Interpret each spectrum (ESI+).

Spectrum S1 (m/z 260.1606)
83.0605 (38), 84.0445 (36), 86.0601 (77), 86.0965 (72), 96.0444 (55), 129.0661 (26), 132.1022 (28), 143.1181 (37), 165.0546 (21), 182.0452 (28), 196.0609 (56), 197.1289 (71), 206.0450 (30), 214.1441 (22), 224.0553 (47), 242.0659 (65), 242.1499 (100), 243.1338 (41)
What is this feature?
Fragments: 243.1338 C11H19N2O4+, 242.1499 C11H20N3O3+, 197.1289 C10H17N2O2+, 96.0444 C5H6NO+, 86.0965 C5H12N+, 86.0601 C4H8NO+. Likely formula C11H21N3O4 ([M+H]+, ion C11H22N3O4+). Estimated probability 0.99. Observed at 32 s.

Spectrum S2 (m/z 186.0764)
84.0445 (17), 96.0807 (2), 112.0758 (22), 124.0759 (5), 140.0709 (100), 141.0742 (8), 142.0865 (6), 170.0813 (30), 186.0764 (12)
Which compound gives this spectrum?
Fragments: 140.0709 C7H10NO2+, 112.0758 C6H10NO+. The ion is C8H12NO4+. Estimated probability 1.00. Observed at 25 s.
Structure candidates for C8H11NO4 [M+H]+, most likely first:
- 1-(2-oxopropanoyl)pyrrolidine-2-carboxylic acid, CC(=O)C(=O)N1CCCC1C(=O)O 0.23
- other 0.77

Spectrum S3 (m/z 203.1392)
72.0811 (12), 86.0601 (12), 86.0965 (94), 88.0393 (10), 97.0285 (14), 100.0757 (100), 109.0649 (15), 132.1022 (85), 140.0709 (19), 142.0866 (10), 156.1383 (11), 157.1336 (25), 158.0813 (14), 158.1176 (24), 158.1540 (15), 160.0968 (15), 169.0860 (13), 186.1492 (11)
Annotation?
Fragment formulas: 132.1022 C6H14NO2+, 100.0757 C5H10NO+, 86.0965 C5H12N+. Likely formula C9H18N2O3 ([M+H]+, ion C9H19N2O3+). Estimated probability 0.93. Observed at 33 s.
Structure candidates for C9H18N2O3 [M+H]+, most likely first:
- Ala-Leu, CC(C)CC(NC(=O)C(C)N)C(=O)O 0.11
- Ala-Ile, CCC(C)C(NC(=O)C(C)N)C(=O)O 0.08
- other 0.81

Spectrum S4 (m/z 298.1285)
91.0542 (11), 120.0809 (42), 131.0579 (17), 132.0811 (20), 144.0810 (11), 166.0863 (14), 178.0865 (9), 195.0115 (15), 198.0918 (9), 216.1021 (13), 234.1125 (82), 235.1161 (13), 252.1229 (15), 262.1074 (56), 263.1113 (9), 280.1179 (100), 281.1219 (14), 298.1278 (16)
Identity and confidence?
Main product ions: 280.1179 C14H18NO5+, 234.1125 C13H16NO3+. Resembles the [M+H]+ spectrum of a known compound (O=CC(NC(Cc1ccccc1)C(=O)O)C(O)C(O)C(O)CO, m/z 328.1391); the precursor differs by -CH2O. Likely C14H19NO6, observed as [M+H]+. The formula is firmer than the structure. Observed at 32 s.

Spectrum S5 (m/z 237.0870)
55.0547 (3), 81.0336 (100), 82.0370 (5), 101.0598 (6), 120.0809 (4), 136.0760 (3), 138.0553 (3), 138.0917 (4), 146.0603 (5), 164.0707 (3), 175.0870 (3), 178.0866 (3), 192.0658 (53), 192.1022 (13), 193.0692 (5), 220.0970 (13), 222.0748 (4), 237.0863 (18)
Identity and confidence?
Tentative composition C11H13N2O4+. Estimated probability 0.63. Observed at 30 s.

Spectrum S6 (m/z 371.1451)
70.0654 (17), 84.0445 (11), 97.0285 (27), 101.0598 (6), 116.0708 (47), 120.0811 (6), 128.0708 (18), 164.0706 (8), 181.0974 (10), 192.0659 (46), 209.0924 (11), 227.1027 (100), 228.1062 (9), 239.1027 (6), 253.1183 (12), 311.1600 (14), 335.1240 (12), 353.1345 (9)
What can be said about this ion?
The ion is C16H23N2O8+. Estimated probability 1.00. Observed at 31 s.

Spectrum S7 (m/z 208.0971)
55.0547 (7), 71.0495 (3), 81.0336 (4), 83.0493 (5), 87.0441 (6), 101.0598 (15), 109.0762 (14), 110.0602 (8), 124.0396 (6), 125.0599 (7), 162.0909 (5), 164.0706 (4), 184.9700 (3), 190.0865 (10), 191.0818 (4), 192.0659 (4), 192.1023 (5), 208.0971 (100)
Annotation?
Assigned ions: 190.0865 C11H12NO2+, 110.0602 C6H8NO+, 101.0598 C5H9O2+. The ion is C11H14NO3+. Estimated probability 0.98. Observed at 24 s.

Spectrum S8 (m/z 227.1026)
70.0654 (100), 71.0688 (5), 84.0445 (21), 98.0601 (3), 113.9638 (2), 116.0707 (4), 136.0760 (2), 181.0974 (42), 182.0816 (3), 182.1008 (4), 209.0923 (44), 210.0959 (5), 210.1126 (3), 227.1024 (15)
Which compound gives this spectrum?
Peaks explained: 209.0923 C10H13N2O3+, 70.0654 C4H8N+. The ion is C10H15N2O4+. Estimated probability 1.00. Observed at 31 s.

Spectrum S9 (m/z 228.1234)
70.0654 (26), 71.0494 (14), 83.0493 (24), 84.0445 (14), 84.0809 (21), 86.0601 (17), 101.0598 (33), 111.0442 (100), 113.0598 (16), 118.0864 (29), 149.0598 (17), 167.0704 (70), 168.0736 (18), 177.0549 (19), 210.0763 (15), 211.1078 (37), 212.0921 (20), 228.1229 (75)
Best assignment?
Likely formula C11H17NO4 ([M+H]+, ion C11H18NO4+). Estimated probability 0.97. Observed at 27 s.

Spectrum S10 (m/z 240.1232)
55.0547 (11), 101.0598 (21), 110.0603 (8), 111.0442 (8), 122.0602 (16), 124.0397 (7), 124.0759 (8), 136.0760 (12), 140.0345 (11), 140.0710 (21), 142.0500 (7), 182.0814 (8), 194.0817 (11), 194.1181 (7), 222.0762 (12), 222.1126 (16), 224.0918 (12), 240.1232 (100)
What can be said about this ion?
Fragments: 224.0918 C11H14NO4+, 222.1126 C12H16NO3+, 140.0710 C7H10NO2+, 136.0760 C8H10NO+, 122.0602 C7H8NO+, 101.0598 C5H9O2+. The ion is C12H18NO4+. Estimated probability 0.99. Observed at 27 s.

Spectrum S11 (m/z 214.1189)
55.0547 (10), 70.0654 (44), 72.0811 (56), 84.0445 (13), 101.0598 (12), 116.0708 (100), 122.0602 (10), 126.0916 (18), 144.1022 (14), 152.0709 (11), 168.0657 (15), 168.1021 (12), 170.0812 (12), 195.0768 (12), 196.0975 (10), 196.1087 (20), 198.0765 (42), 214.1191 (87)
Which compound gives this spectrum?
Fragment formulas: 116.0708 C5H10NO2+, 72.0811 C4H10N+. Likely formula C9H15N3O3 ([M+H]+, ion C9H16N3O3+). Estimated probability 0.83. Observed at 27 s.

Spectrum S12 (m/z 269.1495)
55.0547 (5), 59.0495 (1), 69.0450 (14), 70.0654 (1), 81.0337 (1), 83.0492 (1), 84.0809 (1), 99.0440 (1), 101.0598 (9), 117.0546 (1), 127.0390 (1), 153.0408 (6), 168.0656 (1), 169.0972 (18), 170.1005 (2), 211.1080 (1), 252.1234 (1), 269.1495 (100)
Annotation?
Main product ions: 169.0972 C8H13N2O2+, 101.0598 C5H9O2+, 69.0450 C3H5N2+. Tentative composition C13H21N2O4+. Estimated probability 0.69. Observed at 32 s.
Structure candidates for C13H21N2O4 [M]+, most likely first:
- O=C(O)CCCCn1cc[n+](CCCCC(=O)O)c1 (in silico) 0.17
- other 0.83

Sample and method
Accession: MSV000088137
